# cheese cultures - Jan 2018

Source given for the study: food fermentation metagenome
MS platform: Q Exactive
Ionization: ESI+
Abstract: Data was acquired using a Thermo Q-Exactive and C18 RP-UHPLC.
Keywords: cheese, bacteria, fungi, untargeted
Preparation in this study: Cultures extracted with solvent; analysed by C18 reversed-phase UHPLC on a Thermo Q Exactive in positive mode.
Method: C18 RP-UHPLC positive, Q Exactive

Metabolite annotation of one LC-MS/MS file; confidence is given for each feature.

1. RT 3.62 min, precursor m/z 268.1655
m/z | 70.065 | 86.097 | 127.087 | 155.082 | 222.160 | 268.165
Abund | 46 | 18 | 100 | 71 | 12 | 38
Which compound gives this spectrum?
The ion is C13H22N3O3+. Confidence 0.99.

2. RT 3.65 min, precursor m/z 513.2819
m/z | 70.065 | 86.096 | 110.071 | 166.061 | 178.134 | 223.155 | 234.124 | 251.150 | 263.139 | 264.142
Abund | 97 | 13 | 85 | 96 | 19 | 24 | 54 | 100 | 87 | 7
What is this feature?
C26H37N6O5+; most likely C26H36N6O5 as [M+H]+. No structure assigned. Confidence 0.98.
Possible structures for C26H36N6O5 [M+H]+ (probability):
- 0.34 Angiotensin I/II (5-8), CCC(C)C(N)C(=O)NC(Cc1cnc[nH]1)C(=O)N1CCCC1C(=O)NC(Cc1ccccc1)C(=O)O
- 0.11 CC(C)CC(N)C(=O)NC(Cc1cnc[nH]1)C(=O)N1CCCC1C(=O)NC(Cc1ccccc1)C(=O)O (in silico)
- 0.55 other

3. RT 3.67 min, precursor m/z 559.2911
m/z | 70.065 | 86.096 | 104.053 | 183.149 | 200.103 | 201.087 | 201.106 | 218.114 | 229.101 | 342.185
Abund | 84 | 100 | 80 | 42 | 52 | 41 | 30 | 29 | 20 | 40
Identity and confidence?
C24H43N6O7S+; most likely C24H42N6O7S as [M+H]+. No structure assigned. Likely class: Polypeptides. Confidence 0.98.
Possible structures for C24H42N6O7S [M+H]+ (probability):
- 0.29 CCC(C)C(NC(=O)C1CCCN1C(=O)C(N)CCSC)C(=O)NC(CCC(N)=O)C(=O)NC(C)C(=O)O
- 0.05 CSCCC(N)C(=O)N1CCCC1C(=O)NC(CC(C)C)C(=O)NC(CCC(N)=O)C(=O)NC(C)C(=O)O (in silico)
- 0.66 other

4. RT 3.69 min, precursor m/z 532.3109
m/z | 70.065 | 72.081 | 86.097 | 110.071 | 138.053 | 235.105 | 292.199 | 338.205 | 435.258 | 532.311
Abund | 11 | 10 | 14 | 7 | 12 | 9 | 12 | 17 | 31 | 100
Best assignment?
C25H43N5NaO6+; most likely C25H43N5O6 as [M+Na]+. No structure assigned. Likely class: Polypeptides. Confidence 0.97.

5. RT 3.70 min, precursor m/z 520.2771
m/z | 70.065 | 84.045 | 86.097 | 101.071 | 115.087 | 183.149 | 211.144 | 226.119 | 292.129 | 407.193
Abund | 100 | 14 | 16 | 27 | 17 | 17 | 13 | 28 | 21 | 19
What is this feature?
C25H38N5O7+; most likely C25H37N5O7 as [M+H]+. No structure assigned. Confidence 1.00.

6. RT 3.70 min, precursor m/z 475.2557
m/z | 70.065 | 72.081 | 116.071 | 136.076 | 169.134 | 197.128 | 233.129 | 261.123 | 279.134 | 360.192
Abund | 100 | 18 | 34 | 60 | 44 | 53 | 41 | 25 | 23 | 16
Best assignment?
Peaks explained: 136.076 C8H10NO+, 70.065 C4H8N+. C24H35N4O6+; most likely C24H34N4O6 as [M+H]+. No structure assigned. Likely class: Polypeptides. Confidence 1.00.
Possible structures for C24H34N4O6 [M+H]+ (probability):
- 0.22 CC(C)C(N)C(=O)N1CCCC1C(=O)NC(Cc1ccc(O)cc1)C(=O)N1CCCC1C(=O)O (in silico)
- 0.78 other

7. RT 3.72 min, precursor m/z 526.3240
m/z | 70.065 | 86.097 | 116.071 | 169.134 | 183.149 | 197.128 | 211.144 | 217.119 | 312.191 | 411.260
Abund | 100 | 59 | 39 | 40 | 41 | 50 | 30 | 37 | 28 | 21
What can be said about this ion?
C25H44N5O7+; most likely C25H43N5O7 as [M+H]+. No structure assigned. Confidence 1.00.

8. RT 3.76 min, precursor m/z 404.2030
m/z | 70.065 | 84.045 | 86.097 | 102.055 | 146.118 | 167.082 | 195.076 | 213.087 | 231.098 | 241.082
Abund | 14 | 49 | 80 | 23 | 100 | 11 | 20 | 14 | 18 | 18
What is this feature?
Main product ions: 146.118 C7H16NO2+, 86.097 C5H12N+. C17H30N3O8+; most likely C17H29N3O8 as [M+H]+. No structure assigned. Likely class: Polypeptides. Confidence 1.00.
Possible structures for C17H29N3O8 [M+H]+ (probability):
- 0.16 COC(=O)C(CC(C)C)NC(=O)C(CCC(=O)O)NC(=O)C(N)CCC(=O)O (in silico)
- 0.04 CCC(C)C(NC(=O)C(CCC(=O)O)NC(=O)C(N)CCC(=O)O)C(=O)OC (in silico)
- 0.80 other

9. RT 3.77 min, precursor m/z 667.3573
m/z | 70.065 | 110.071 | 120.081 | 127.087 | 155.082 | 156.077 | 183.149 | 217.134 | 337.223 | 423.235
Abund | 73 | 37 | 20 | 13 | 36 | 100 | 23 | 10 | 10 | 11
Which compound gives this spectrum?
Fragment formulas: 156.077 C6H10N3O2+, 70.065 C4H8N+. C33H47N8O7+; most likely C33H46N8O7 as [M+H]+. No structure assigned. Likely class: Polypeptides. Confidence 0.98.

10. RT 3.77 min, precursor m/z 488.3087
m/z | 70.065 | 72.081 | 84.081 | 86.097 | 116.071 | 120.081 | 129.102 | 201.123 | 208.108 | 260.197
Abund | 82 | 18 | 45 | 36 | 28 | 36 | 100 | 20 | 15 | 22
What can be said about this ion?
C22H42N5O7+; most likely C22H41N5O7 as [M+H]+. No structure assigned. Confidence 0.95.

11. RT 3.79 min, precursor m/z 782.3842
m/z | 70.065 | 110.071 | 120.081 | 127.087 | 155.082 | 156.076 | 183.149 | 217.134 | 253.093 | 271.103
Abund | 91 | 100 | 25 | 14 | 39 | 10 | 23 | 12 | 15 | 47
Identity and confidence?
C37H52N9O10+; most likely C37H51N9O10 as [M+H]+. No structure assigned. Likely class: Polypeptides. Confidence 0.96.

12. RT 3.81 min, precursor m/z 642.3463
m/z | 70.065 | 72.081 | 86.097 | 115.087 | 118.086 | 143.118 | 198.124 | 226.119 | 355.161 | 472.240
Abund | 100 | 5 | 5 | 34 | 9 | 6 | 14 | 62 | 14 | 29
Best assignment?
Fragment formulas: 472.240 C20H34N5O8+, 226.119 C10H16N3O3+, 198.124 C9H16N3O2+, 118.086 C5H12NO2+, 115.087 C5H11N2O+, 70.065 C4H8N+. C28H48N7O10+; most likely C28H47N7O10 as [M+H]+. No structure assigned. Confidence 1.00.

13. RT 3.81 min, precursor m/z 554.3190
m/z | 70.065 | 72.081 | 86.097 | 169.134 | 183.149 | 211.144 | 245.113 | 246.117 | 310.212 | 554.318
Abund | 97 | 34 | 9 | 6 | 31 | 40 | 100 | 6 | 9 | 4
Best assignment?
C26H44N5O8+; most likely C26H43N5O8 as [M+H]+. No structure assigned. Likely class: Polypeptides. Confidence 1.00.

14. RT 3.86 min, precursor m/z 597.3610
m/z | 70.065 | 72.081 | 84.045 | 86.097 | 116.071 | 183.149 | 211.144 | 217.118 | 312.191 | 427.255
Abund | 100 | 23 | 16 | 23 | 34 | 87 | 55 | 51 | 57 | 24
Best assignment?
C28H49N6O8+; most likely C28H48N6O8 as [M+H]+. No structure assigned. Likely class: Polypeptides. Confidence 0.96.

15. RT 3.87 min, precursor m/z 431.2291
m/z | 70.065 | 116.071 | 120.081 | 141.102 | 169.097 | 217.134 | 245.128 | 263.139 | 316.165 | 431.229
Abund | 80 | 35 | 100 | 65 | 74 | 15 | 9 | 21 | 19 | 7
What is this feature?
C22H31N4O5+; most likely C22H30N4O5 as [M+H]+. No structure assigned. Likely class: Polypeptides. Confidence 0.99.
Possible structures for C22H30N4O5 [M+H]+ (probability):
- 0.22 CC(N)C(=O)N1CCCC1C(=O)NC(Cc1ccccc1)C(=O)N1CCCC1C(=O)O (in silico)
- 0.78 other

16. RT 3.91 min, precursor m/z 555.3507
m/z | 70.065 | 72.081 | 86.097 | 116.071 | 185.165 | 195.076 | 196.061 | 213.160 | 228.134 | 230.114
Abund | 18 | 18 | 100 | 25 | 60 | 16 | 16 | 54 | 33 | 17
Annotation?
C26H47N6O7+; most likely C26H46N6O7 as [M+H]+. No structure assigned. Likely class: Polypeptides. Confidence 0.99.

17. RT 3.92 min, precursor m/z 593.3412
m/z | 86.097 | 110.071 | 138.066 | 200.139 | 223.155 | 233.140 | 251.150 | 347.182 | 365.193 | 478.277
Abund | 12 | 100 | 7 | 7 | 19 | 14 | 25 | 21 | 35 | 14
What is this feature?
C27H45N8O7+; most likely C27H44N8O7 as [M+H]+. No structure assigned. Likely class: Polypeptides. Confidence 1.00.

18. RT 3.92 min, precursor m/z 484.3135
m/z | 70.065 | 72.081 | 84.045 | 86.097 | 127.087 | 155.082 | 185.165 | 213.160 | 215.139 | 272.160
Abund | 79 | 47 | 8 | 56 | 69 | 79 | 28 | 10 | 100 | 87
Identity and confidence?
C23H42N5O6+; most likely C23H41N5O6 as [M+H]+. No structure assigned. Likely class: Polypeptides. Confidence 0.99.
Possible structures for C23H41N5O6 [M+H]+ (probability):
- 0.47 CC(C)CC(NC(=O)C(N)C(C)C)C(=O)NCC(=O)N1CCCC1C(=O)NC(C(=O)O)C(C)C
- 0.04 CCC(C)C(NC(=O)C(N)C(C)C)C(=O)NCC(=O)N1CCCC1C(=O)NC(C(=O)O)C(C)C (in silico)
- 0.04 CCC(C)C(N)C(=O)NC(C(=O)NCC(=O)N1CCCC1C(=O)NC(C(=O)O)C(C)C)C(C)C (in silico)
- 0.45 other

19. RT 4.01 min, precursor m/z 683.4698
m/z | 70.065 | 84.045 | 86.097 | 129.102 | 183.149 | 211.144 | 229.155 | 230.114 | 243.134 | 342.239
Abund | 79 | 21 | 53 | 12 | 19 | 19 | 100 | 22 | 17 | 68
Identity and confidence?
Fragments: 342.239 C17H32N3O4+, 230.114 C9H16N3O4+, 229.155 C11H21N2O3+, 86.097 C5H12N+, 84.045 C4H6NO+, 70.065 C4H8N+. The ion is C34H63N6O8+. Confidence 0.99.

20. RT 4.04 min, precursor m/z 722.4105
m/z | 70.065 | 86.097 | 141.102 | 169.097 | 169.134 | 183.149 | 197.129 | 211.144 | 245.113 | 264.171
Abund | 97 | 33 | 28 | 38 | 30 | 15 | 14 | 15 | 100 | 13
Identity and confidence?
C34H56N7O10+; most likely C34H55N7O10 as [M+H]+. No structure assigned. Confidence 0.92.
Possible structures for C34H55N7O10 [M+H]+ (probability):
- 0.17 CC(C)CC(NC(=O)C1CCCN1C(=O)C(C)N)C(=O)N1CCCC1C(=O)NC(C(=O)N1CCCC1C(=O)NC(CCC(=O)O)C(=O)O)C(C)C (in silico)
- 0.83 other

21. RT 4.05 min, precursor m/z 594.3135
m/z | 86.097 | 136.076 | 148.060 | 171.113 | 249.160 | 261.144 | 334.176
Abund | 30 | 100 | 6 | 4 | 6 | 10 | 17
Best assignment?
Assigned ions: 334.176 C17H24N3O4+, 261.144 C11H21N2O5+, 136.076 C8H10NO+, 86.097 C5H12N+. C28H44N5O9+; most likely C28H43N5O9 as [M+H]+. No structure assigned. Likely class: Polypeptides. Confidence 1.00.

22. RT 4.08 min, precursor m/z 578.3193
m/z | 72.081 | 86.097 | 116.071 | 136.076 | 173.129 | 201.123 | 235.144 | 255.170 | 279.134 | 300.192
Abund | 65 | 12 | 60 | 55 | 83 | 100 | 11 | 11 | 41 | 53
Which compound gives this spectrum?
The ion is C28H44N5O8+. Confidence 0.93.

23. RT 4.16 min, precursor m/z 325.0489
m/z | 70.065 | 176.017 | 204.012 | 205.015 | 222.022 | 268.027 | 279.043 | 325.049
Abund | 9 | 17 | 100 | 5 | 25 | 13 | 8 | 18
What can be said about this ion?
C13H13N2O6S+; most likely C13H12N2O6S as [M+H]+. No structure assigned. Confidence 0.96.

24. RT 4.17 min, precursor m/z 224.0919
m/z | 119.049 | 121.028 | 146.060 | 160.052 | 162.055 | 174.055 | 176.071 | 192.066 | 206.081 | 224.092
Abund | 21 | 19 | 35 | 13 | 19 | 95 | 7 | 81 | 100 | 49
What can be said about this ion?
C11H14NO4+; most likely C11H13NO4 as [M+H]+. No structure assigned. Confidence 0.95.
Possible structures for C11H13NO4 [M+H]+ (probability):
- 0.23 COC(=O)C1=CNC2OCC3(O)C=CC1C23
- 0.09 COC(=O)C(CO)N=Cc1ccc(O)cc1
- 0.05 COC(=O)C(CO)N=Cc1ccccc1O
- 0.63 other

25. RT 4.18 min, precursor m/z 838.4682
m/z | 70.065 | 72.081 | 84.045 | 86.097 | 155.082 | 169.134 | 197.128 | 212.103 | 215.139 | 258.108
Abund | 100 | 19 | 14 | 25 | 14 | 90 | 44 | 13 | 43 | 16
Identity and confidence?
C38H64N9O12+; most likely C38H60N8O12 as [M+NH4]+. No structure assigned. Confidence 0.90.
Possible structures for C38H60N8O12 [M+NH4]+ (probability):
- 0.21 CC(C)CC(NC(=O)C(NC(=O)C1CCCN1C(=O)C(CCC(=O)O)NC(=O)C1CCC(=O)N1)C(C)C)C(=O)NCC(=O)N1CCCC1C(=O)NC(C(=O)O)C(C)C (in silico)
- 0.79 other

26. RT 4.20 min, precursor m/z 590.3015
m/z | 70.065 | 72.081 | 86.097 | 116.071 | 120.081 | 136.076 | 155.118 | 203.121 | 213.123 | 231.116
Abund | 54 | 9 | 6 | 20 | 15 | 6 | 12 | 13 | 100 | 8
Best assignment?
C29H44N5O6S+; most likely C29H43N5O6S as [M+H]+. No structure assigned. Likely class: Polypeptides. Confidence 0.99.
Possible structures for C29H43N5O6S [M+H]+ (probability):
- 0.15 CSCCC(NC(=O)C(N)C(C)C)C(=O)NC(Cc1ccccc1)C(=O)N1CCCC1C(=O)N1CCCC1C(=O)O (in silico)
- 0.85 other

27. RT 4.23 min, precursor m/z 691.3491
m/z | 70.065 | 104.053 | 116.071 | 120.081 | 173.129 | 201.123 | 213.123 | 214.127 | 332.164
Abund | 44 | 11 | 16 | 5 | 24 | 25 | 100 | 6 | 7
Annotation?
Fragment formulas: 213.123 C10H17N2O3+, 201.123 C9H17N2O3+, 173.129 C8H17N2O2+, 70.065 C4H8N+. The ion is C33H51N6O8S+. Likely class: Polypeptides. Confidence 0.98.

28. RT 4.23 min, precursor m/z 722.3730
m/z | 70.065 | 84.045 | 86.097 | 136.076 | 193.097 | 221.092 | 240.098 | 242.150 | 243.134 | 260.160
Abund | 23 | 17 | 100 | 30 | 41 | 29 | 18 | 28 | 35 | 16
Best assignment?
C33H52N7O11+; most likely C33H51N7O11 as [M+H]+. No structure assigned. Confidence 0.96.

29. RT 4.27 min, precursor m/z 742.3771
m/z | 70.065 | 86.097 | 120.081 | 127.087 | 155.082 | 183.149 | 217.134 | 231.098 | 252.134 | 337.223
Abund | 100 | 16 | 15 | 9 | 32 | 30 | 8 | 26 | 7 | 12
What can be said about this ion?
C36H52N7O10+; most likely C36H51N7O10 as [M+H]+. No structure assigned. Confidence 0.96.

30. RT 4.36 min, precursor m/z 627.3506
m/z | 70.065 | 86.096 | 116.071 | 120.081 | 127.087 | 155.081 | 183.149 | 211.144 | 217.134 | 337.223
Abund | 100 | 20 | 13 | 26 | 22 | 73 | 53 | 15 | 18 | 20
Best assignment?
Main product ions: 155.081 C7H11N2O2+, 70.065 C4H8N+. C32H47N6O7+; most likely C32H46N6O7 as [M+H]+. No structure assigned. Likely class: Polypeptides. Confidence 0.99.
Possible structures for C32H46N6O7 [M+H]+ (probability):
- 0.07 CC(C)CC(NC(=O)C1CCCN1C(=O)CNC(=O)C1CCCN1C(=O)C(N)Cc1ccccc1)C(=O)N1CCCC1C(=O)O (in silico)
- 0.03 CCC(C)C(NC(=O)C1CCCN1C(=O)CNC(=O)C1CCCN1C(=O)C(N)Cc1ccccc1)C(=O)N1CCCC1C(=O)O (in silico)
- 0.90 other

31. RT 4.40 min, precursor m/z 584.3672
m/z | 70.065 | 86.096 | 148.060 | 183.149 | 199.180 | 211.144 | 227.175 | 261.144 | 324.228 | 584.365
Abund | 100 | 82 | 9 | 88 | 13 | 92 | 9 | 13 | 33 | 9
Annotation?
C28H50N5O8+; most likely C28H49N5O8 as [M+H]+. No structure assigned. Likely class: Polypeptides. Confidence 1.00.

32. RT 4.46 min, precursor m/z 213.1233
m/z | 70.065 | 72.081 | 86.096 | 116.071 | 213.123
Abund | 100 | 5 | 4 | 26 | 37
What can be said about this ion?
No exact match. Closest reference: H-Pro-Val-OH, CC(C)C(NC(=O)C1CCCN1)C(=O)O ([M+H]+ 215.1390), shifted by -2.0157 (-H2). 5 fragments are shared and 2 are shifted. Likely C10H16N2O3, observed as [M+H]+. Likely change: two fewer hydrogens (one more ring or double bond). The formula is firmer than the structure.

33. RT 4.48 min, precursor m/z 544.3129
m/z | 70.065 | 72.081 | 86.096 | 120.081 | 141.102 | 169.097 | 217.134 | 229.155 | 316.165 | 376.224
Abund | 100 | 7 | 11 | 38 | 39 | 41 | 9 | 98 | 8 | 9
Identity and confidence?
Fragment formulas: 229.155 C11H21N2O3+, 169.097 C8H13N2O2+, 141.102 C7H13N2O+, 120.081 C8H10N+, 86.096 C5H12N+, 70.065 C4H8N+. C28H42N5O6+; most likely C28H41N5O6 as [M+H]+. No structure assigned. Likely class: Polypeptides. Confidence 0.99.
Possible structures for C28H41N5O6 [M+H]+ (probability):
- 0.06 CC(C)CC(NC(=O)C1CCCN1C(=O)C(Cc1ccccc1)NC(=O)C1CCCN1C(=O)C(C)N)C(=O)O (in silico)
- 0.06 CCC(C)C(NC(=O)C1CCCN1C(=O)C(Cc1ccccc1)NC(=O)C1CCCN1C(=O)C(C)N)C(=O)O (in silico)
- 0.88 other

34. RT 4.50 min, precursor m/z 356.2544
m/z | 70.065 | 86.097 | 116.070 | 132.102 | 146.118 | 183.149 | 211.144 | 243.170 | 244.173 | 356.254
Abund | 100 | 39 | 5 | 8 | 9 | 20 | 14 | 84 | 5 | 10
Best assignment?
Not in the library, but it fragments like diprotin A (CCC(C)C(N)C(=O)N1CCCC1C(=O)NC(C(=O)O)C(C)CC) offset by +14.0157 = +CH2. 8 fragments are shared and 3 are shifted. So [M+H]+ of C18H33N3O4. Probably one more CH2 (methylated form or homolog); the site is not known.

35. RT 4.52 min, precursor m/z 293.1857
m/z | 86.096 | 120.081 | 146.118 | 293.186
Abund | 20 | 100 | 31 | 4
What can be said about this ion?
C16H25N2O3+; most likely C16H24N2O3 as [M+H]+. No structure assigned. Likely class: Carboxylic acids and derivatives. Confidence 1.00.
Possible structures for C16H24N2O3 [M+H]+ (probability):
- 0.46 COC(=O)C(CC(C)C)NC(=O)C(N)Cc1ccccc1
- 0.07 COC(=O)C(Cc1ccccc1)NC(=O)C(N)CC(C)C
- 0.03 CCC(C)C(NC(=O)C(N)Cc1ccccc1)C(=O)OC (in silico)
- 0.44 other

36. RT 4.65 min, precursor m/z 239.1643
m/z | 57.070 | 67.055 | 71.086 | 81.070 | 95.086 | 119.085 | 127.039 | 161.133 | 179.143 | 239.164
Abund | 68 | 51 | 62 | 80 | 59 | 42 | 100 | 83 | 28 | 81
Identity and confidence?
The ion is C14H23O3+. Confidence 0.99.

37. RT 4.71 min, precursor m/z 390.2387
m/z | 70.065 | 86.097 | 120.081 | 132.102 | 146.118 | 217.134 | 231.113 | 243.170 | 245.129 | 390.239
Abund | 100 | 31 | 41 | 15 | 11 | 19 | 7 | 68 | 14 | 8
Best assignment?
C21H32N3O4+; most likely C21H31N3O4 as [M+H]+. No structure assigned. Likely class: Polypeptides. Confidence 0.98.
Possible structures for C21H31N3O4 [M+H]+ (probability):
- 0.12 COC(=O)C(CC(C)C)NC(=O)C1CCCN1C(=O)C(N)Cc1ccccc1 (in silico)
- 0.06 CCC(C)C(NC(=O)C1CCCN1C(=O)C(N)Cc1ccccc1)C(=O)OC (in silico)
- 0.82 other

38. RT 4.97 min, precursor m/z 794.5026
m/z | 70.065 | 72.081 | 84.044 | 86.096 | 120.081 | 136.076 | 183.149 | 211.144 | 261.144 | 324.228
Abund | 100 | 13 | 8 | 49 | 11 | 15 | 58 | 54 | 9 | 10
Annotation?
C39H68N7O10+; most likely C39H67N7O10 as [M+H]+. No structure assigned. Likely class: Polypeptides. Confidence 0.95.
